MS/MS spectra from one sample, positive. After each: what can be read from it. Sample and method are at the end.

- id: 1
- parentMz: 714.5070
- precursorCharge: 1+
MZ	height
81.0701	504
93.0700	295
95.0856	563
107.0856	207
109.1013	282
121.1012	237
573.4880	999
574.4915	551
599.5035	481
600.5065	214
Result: [M+H]+ of PE 34:3, C39H72NO8P (rule-based lipid annotation). RT = 5.3 min

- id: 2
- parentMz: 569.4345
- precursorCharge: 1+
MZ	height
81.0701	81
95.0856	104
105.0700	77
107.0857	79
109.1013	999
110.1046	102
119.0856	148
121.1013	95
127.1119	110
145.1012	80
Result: Fragments: 127.1119 C8H15O+, 119.0856 C9H11+, 109.1013 C8H13+. Ion C40H57O2+, likely [M+H]+ of C40H56O2; structure open. Class: Prenol lipids. RT = 6.6 min.
Ranked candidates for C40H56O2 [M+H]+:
  0.30 Zeaxanthin, CC(C=CC=C(C)C=CC1=C(C)CC(O)CC1(C)C)=CC=CC=C(C)C=CC=C(C)C=CC1=C(C)CC(O)CC1(C)C
  0.05 CC(C=CC=C(C)C=CC1=C(C)CCCC1(C)C)=CC=CC=C(C)C=CC=C(C)C1=CC2C(C)(C)CC(O)CC2(C)O1
  0.04 Cryptocapsin, CC(C=CC=C(C)C=CC(=O)C1(C)CC(O)CC1(C)C)=CC=CC=C(C)C=CC=C(C)C=CC1=C(C)CCCC1(C)C
  0.61 something else

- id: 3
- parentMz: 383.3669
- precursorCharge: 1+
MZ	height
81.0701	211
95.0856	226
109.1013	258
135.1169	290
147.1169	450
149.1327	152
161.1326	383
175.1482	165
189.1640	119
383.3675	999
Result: Assigned ions: 161.1326 C12H17+, 147.1169 C11H15+, 135.1169 C10H15+, 109.1013 C8H13+, 95.0856 C7H11+, 81.0701 C6H9+. Composition C28H47+; not identified further. Class: Steroids and steroid derivatives. RT = 5.6 min.
Ranked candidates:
  0.26 Campesterol, CC(C)C(C)CCC(C)C1CCC2C3CC=C4CC(O)CCC4(C)C3CCC12C as [M+H-H2O]+
  0.04 6alpha-hydroxycampestanol, CC(C)C(C)CCC(C)C1CCC2C3CC(O)C4CC(O)CCC4(C)C3CCC12C as [M+H-2H2O]+
  0.70 something else

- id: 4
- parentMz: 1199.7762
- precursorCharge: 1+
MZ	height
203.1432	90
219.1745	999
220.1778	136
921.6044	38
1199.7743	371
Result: Fragments: 219.1745 C15H23O+, 203.1432 C14H19O+. [M+Na]+ of C73H108O12: Antioxidant 1010, CC(C)(C)c1cc(CCC(=O)OCC(COC(=O)CCc2cc(C(C)(C)C)c(O)c(C(C)(C)C)c2)(COC(=O)CCc2cc(C(C)(C)C)c(O)c(C(C)(C)C)c2)COC(=O)CCc2cc(C(C)(C)C)c(O)c(C(C)(C)C)c2)cc(C(C)(C)C)c1O. RT = 6.8 min.
Ranked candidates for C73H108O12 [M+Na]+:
  0.96 Antioxidant 1010, CC(C)(C)c1cc(CCC(=O)OCC(COC(=O)CCc2cc(C(C)(C)C)c(O)c(C(C)(C)C)c2)(COC(=O)CCc2cc(C(C)(C)C)c(O)c(C(C)(C)C)c2)COC(=O)CCc2cc(C(C)(C)C)c(O)c(C(C)(C)C)c2)cc(C(C)(C)C)c1O
  0.04 something else

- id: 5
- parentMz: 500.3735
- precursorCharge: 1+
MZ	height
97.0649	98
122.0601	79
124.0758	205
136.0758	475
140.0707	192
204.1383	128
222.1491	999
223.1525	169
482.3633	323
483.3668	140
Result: Composition C31H50NO4+; not identified further. RT = 5.8 min

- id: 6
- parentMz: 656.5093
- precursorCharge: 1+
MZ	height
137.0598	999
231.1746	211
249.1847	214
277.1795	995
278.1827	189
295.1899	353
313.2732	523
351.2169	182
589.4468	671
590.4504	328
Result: Fragments: 277.1795 C17H25O3+, 137.0598 C8H9O2+. Ion C37H70NO8+, likely [M+NH4]+ of C37H66O8; structure open. RT = 6.3 min

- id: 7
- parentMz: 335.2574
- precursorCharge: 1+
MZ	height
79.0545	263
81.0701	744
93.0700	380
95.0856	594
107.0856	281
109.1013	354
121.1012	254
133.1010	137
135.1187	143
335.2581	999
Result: Fragment formulas: 109.1013 C8H13+, 107.0856 C8H11+, 95.0856 C7H11+, 93.0700 C7H9+, 81.0701 C6H9+, 79.0545 C6H7+. Composition C21H35O3+; not identified further. Possibly formed in the source. RT = 6.2 min

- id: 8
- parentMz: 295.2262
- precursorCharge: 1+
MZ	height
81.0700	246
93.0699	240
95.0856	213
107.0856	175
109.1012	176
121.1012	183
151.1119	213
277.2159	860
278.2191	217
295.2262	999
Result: Peaks explained: 277.2159 C18H29O2+, 93.0699 C7H9+, 81.0700 C6H9+. Composition C18H31O3+; not identified further. Class: Fatty Acyls. RT = 5.2 min

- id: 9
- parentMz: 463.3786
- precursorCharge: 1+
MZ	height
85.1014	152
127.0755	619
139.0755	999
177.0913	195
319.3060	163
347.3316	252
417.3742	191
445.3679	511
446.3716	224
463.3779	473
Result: Peaks explained: 445.3679 C29H49O3+, 139.0755 C8H11O2+, 127.0755 C7H11O2+. Composition C29H51O4+; not identified further. RT = 6.1 min

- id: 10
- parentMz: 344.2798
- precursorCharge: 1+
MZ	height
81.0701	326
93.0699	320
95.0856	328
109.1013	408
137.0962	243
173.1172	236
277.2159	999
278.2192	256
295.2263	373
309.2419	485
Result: Assigned ions: 309.2419 C19H33O3+, 277.2159 C18H29O2+. Ion C19H38NO4+, likely [M+NH4]+ of C19H34O4; structure open. Class: Fatty Acyls. RT = 5.3 min

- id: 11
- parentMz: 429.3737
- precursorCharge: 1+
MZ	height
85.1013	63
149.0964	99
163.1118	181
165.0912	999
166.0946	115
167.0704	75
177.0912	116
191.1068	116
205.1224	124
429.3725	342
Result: Composition C29H49O2+; not identified further. Class: Prenol lipids. RT = 6.6 min

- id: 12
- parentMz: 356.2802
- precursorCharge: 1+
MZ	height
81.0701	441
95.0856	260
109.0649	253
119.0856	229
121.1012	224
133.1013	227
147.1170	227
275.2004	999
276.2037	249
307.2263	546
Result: Fragment formulas: 307.2263 C19H31O3+, 275.2004 C18H27O2+, 81.0701 C6H9+. Ion C20H38NO4+, likely [M+NH4]+ of C20H34O4; structure open. RT = 5.5 min

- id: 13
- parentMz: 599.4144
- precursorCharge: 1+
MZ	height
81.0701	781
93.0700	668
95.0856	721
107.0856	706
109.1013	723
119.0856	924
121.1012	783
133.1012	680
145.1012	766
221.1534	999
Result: Peaks explained: 221.1534 C14H21O2+, 145.1012 C11H13+, 121.1012 C9H13+, 119.0856 C9H11+, 109.1013 C8H13+, 81.0701 C6H9+. Composition C40H55O4+; not identified further. Class: Prenol lipids. RT = 5.9 min

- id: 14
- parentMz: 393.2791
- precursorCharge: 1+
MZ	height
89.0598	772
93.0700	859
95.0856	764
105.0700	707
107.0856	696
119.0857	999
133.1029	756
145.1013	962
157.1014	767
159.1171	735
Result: Peaks explained: 159.1171 C12H15+, 157.1014 C12H13+, 145.1013 C11H13+, 119.0857 C9H11+, 95.0856 C7H11+, 93.0700 C7H9+. Ion formula probably C27H37O2+. RT = 5.5 min.
Ranked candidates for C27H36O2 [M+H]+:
  0.37 3-hydroxy-10'-apo-alpha-carotenal, CC(C=CC=O)=CC=CC=C(C)C=CC=C(C)C=CC1C(C)=CC(O)CC1(C)C
  0.63 something else

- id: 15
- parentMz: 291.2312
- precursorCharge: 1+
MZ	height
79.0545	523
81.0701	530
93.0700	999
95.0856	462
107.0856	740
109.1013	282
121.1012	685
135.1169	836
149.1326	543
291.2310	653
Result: Peaks explained: 135.1169 C10H15+, 107.0856 C8H11+, 93.0700 C7H9+. Composition C19H31O2+; not identified further. RT = 5.5 min

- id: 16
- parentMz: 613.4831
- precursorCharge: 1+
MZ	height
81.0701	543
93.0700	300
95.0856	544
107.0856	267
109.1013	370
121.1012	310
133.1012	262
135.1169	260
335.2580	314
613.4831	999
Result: Peaks explained: 335.2580 C21H35O3+, 121.1012 C9H13+, 109.1013 C8H13+, 95.0856 C7H11+, 93.0700 C7H9+, 81.0701 C6H9+. Ion C39H65O5+, likely [M+H]+ of C39H64O5; structure open. Class: Glycerolipids. RT = 6.2 min

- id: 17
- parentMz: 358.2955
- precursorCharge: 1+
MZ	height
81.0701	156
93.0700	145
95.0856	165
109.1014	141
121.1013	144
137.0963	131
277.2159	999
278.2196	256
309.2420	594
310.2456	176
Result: Assigned ions: 309.2420 C19H33O3+, 277.2159 C18H29O2+, 95.0856 C7H11+, 81.0701 C6H9+. Ion C20H40NO4+, likely [M+NH4]+ of C20H36O4; structure open. RT = 5.6 min.
Ranked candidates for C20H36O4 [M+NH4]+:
  0.10 dimethyl (E)-octadec-9-enedioate, COC(=O)CCCCCCCC=CCCCCCCCC(=O)OC
  0.90 something else

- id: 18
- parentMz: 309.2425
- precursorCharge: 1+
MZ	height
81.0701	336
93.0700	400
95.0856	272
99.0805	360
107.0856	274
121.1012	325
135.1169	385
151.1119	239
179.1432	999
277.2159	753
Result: Fragment formulas: 277.2159 C18H29O2+, 179.1432 C12H19O+. Composition C19H33O3+; not identified further. RT = 5.5 min

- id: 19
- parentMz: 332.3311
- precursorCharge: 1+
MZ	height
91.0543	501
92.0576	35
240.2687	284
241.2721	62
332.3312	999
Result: Fragments: 240.2687 C16H34N+, 91.0543 C7H7+. [M]+ of C23H42N: Benzyl-dimethyl-tetradecylammonium, CCCCCCCCCCCCCC[N+](C)(C)Cc1ccccc1, or an isomer much like it. Class: Benzene and substituted derivatives. RT = 5.5 min.
Ranked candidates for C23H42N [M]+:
  0.94 Benzyl-dimethyl-tetradecylammonium, CCCCCCCCCCCCCC[N+](C)(C)Cc1ccccc1
  0.06 something else

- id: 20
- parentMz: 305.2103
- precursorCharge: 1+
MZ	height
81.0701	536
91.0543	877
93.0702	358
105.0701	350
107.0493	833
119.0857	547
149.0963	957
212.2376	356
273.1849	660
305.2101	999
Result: Assigned ions: 273.1849 C18H25O2+, 149.0963 C10H13O+, 119.0857 C9H11+, 107.0493 C7H7O+, 91.0543 C7H7+, 81.0701 C6H9+. Composition C19H29O3+; not identified further. RT = 6.6 min

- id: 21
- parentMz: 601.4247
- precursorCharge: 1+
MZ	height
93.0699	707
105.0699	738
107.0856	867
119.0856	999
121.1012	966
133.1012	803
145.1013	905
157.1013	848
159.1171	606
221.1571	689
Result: Fragments: 145.1013 C11H13+, 121.1012 C9H13+, 119.0856 C9H11+. Composition C40H57O4+; not identified further. Class: Prenol lipids. RT = 5.5 min

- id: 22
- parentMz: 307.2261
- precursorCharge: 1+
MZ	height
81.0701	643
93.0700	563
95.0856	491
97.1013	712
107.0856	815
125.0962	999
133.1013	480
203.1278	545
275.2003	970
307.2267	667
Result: Peaks explained: 275.2003 C18H27O2+, 125.0962 C8H13O+, 107.0856 C8H11+. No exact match. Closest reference: FA 18:3;O2 ([M+H-H2O]+ 293.2111), shifted by +14.0157 (+CH2). That gives C19H31O3+. Likely change: one more CH2 (methylated form or homolog). The formula is firmer than the structure. RT = 5.2 min

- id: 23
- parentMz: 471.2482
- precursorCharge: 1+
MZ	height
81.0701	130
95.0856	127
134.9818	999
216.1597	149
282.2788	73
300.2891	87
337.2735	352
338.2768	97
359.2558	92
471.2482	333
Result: Assigned ions: 359.2558 C21H36NaO3+, 134.9818 CH5NaO4P+, 95.0856 C7H11+, 81.0701 C6H9+. Ion C22H41NaO7P+, likely [M+Na]+ of C22H41O7P; structure open. Class: Glycerophospholipids. RT = 5.2 min.
Ranked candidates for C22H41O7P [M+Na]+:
  0.43 CCCCCC=CCC=CCCCCCCCC(=O)OCC(O)COP(=O)(O)OC
  0.06 CCCCCC=CCC=CCCCCCCCC(=O)OC(CO)COP(=O)(O)OC (in silico)
  0.51 something else

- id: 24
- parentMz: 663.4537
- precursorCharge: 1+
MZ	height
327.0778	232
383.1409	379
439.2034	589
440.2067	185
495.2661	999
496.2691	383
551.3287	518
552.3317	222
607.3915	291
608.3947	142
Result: Main product ions: 551.3287 C34H48O4P+, 495.2661 C30H40O4P+, 439.2034 C26H32O4P+, 383.1409 C22H24O4P+. Putatively Tris(2,4-di-tert-butylphenyl)phosphate (C42H63O4P, [M+H]+): P(=O)(Oc1ccc(C(C)(C)C)cc1C(C)(C)C)(Oc1ccc(C(C)(C)C)cc1C(C)(C)C)Oc1ccc(C(C)(C)C)cc1C(C)(C)C. RT = 6.0 min

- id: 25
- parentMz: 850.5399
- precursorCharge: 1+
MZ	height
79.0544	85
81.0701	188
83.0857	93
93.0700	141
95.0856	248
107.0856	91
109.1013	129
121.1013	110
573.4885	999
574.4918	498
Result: Fragments: 573.4885 C37H65O4+, 121.1013 C9H13+, 109.1013 C8H13+, 95.0856 C7H11+, 93.0700 C7H9+, 81.0701 C6H9+. Level 3: PI 34:3 | C43H77O13P | [M+NH4]+. Sum composition; the individual chains are not resolved. RT = 5.3 min

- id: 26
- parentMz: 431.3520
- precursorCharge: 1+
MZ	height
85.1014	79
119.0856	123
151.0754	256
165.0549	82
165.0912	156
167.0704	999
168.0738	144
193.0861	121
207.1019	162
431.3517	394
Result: Fragment formulas: 207.1019 C12H15O3+, 193.0861 C11H13O3+, 167.0704 C9H11O3+, 165.0912 C10H13O2+, 151.0754 C9H11O2+, 119.0856 C9H11+. Composition C28H47O3+; not identified further. RT = 6.7 min.
Ranked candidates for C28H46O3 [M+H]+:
  0.12 CC(=CCC1=C(O)C(C)=C(C)C(=O)C1=O)CCCC(C)CCCC(C)CCCC(C)C
  0.03 CC1=C(C)C2=C(CCC(C)(CCCC(C)CCCC(C)CCCC(C)C)O2)C(=O)C1=O
  0.03 Cc1c(O)cc2c(c1C)OC(C)(CCCC(C)CCCC(C)CCCC(C)C)CC2=O
  0.82 something else

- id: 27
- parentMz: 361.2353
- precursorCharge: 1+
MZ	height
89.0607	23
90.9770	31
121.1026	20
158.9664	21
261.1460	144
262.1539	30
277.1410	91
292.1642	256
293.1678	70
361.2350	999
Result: Main product ions: 277.1410 C14H22NaO4+, 261.1460 C14H22NaO3+. Ion C20H34NaO4+, likely [M+Na]+ of C20H34O4; structure open. RT = 5.5 min

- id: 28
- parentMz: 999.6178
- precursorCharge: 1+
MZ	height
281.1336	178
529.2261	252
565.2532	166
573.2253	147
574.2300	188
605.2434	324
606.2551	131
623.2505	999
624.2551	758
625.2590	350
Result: No confident match or formula. RT = 6.5 min

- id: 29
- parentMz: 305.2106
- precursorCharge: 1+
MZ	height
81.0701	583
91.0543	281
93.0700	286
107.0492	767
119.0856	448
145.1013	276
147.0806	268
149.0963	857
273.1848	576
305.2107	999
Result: Peaks explained: 149.0963 C10H13O+, 107.0492 C7H7O+, 81.0701 C6H9+. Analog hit: FA 18:3;O2 | [M+H-H2O]+ | delta +12.0000 | +C. Ion formula C19H29O3+. The link is tentative. RT = 5.6 min

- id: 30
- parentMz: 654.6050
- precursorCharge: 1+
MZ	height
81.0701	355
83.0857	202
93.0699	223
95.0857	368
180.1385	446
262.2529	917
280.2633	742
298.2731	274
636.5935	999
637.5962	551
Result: Assigned ions: 636.5935 C40H78NO4+, 280.2633 C18H34NO+, 262.2529 C18H32N+. Composition C40H80NO5+; not identified further. Class: Sphingolipids. RT = 6.1 min

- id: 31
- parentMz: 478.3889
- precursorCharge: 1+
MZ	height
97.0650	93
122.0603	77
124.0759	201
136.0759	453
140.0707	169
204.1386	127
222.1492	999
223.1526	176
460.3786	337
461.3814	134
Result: Fragment formulas: 460.3786 C29H50NO3+, 222.1492 C13H20NO2+, 136.0759 C8H10NO+. Composition C29H52NO4+; not identified further. RT = 6.1 min

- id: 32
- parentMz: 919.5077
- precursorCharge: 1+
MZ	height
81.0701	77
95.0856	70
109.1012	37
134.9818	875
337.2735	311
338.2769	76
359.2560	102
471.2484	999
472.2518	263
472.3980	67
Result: Peaks explained: 359.2560 C21H36NaO3+, 134.9818 CH5NaO4P+, 95.0856 C7H11+, 81.0701 C6H9+. Composition C44H82NaO14P2+; not identified further. RT = 5.2 min

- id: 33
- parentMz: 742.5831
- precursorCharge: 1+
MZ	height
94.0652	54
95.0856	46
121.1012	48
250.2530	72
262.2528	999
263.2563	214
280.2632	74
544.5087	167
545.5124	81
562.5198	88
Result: Fragment formulas: 562.5198 C36H68NO3+, 544.5087 C36H66NO2+, 262.2528 C18H32N+. [M+H]+ of HexCer 36:2;O3, C42H79NO9. RT = 6.8 min

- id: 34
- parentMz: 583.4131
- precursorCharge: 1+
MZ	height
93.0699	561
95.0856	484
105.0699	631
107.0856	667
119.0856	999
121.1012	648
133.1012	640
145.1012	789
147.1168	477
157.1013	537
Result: Fragment formulas: 145.1012 C11H13+, 119.0856 C9H11+. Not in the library, but it fragments like Astaxanthin (CC(C=CC=C(C)C=CC1C(C)C(=O)C(=O)CC1(C)C)=CC=CC=C(C)C=CC=C(C)C=CC1C(C)C(=O)C(=O)CC1(C)C) offset by -13.9793 = +H2 -O. That gives C40H54O3 ([M+H]+). The scaffold is a hypothesis. RT = 5.7 min

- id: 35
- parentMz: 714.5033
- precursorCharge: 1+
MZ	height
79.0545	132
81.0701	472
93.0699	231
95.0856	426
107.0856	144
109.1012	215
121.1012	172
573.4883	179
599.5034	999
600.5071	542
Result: Fragments: 95.0856 C7H11+, 93.0699 C7H9+, 81.0701 C6H9+. Composition C39H73NO8P+; not identified further. Class: Glycerophospholipids. RT = 5.8 min

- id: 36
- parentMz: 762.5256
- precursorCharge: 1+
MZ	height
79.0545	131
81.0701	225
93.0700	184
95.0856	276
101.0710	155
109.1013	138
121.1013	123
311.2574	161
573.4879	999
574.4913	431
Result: Fragments: 573.4879 C37H65O4+, 311.2574 C19H35O3+, 109.1013 C8H13+, 95.0856 C7H11+, 93.0700 C7H9+, 81.0701 C6H9+. phosphatidylglycerol (or its isomer BMP); PG 34:3; C40H73O10P; [M+NH4]+. Sum composition; the individual chains are not resolved. RT = 5.8 min

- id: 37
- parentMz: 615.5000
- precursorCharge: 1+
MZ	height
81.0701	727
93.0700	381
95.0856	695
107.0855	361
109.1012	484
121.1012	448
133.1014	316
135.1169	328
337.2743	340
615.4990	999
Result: Peaks explained: 121.1012 C9H13+, 109.1012 C8H13+, 95.0856 C7H11+, 81.0701 C6H9+. Ion C39H67O5+, likely [M+H]+ of C39H66O5; structure open. Class: Glycerolipids. RT = 6.4 min

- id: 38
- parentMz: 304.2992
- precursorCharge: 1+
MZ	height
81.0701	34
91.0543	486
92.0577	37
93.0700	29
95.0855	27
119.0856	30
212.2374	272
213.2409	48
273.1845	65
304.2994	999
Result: Main product ions: 212.2374 C14H30N+, 119.0856 C9H11+, 95.0855 C7H11+, 93.0700 C7H9+, 91.0543 C7H7+, 81.0701 C6H9+. [M]+ of C21H38N: Benzododecinium, CCCCCCCCCCCC[N+](C)(C)Cc1ccccc1, or an isomer much like it. Class: Benzene and substituted derivatives. RT = 5.2 min.
Ranked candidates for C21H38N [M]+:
  1.00 Benzododecinium, CCCCCCCCCCCC[N+](C)(C)Cc1ccccc1
  0.00 something else

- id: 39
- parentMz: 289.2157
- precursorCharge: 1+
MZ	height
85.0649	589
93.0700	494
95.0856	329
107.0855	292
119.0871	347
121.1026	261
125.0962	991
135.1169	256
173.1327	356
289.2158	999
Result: Fragments: 173.1327 C13H17+, 125.0962 C8H13O+, 107.0855 C8H11+, 95.0856 C7H11+, 93.0700 C7H9+, 85.0649 C5H9O+. Composition C19H29O2+; not identified further. RT = 5.7 min

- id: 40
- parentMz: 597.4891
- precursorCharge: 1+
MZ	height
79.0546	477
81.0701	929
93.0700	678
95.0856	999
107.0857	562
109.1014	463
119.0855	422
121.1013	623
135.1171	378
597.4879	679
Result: Peaks explained: 121.1013 C9H13+, 107.0857 C8H11+, 95.0856 C7H11+, 93.0700 C7H9+, 81.0701 C6H9+, 79.0546 C6H7+. Composition C39H65O4+; not identified further. Class: Glycerolipids. RT = 6.1 min

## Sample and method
Sample origin: Zea mays
Instrument: Q-Exactive
Preparation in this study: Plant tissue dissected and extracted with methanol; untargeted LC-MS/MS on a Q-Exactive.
Treatment: untreated control
Extract: methanol
Material: corn plant tissue
Title: Corn-Bacillus Interaction V
